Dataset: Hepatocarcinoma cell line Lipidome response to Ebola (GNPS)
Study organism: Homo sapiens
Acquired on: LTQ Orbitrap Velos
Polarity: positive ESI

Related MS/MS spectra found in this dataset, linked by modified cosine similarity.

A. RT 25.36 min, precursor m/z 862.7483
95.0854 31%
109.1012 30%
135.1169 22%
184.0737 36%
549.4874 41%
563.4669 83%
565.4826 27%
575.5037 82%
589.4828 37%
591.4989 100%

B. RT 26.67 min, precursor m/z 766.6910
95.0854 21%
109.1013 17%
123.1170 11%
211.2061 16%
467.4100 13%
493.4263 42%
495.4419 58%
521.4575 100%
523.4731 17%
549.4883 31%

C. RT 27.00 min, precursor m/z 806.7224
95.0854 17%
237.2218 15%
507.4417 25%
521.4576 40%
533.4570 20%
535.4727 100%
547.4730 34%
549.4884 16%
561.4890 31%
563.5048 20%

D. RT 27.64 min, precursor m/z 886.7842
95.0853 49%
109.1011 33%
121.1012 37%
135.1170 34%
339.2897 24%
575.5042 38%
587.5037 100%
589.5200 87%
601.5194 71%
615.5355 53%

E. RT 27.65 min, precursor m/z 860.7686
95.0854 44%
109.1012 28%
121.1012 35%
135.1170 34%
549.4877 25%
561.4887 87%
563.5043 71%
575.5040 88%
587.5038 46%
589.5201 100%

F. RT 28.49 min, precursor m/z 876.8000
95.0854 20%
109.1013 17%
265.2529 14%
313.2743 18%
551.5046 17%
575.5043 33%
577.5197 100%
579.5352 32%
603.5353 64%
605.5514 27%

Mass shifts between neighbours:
E = C +C4H6 (54.0463)
C = B +C3H4 (40.0314)
F = E +CH4 (16.0314)
D = E +C2H2 (26.0156)
A = E +O -CH2 (1.9797)

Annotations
C: Level 3: TG 47:2 | C50H92O6 | [M+NH4]+.
E: [M+NH4]+ of TG 51:3, C54H98O6 (rule-based lipid annotation).
B: Lipid: TG 44:1 (C47H88O6, [M+NH4]+).
F: Lipid: TG 52:2 (C55H102O6, [M+NH4]+).
D: [M+NH4]+ of TG 53:4, C56H100O6 (rule-based lipid annotation).
A: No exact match. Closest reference: TG 49:2 ([M+NH4]+ 834.7545), shifted by +27.9949 (+CO). Likely C53H96O7, observed as [M+NH4]+. The formula is firmer than the structure.
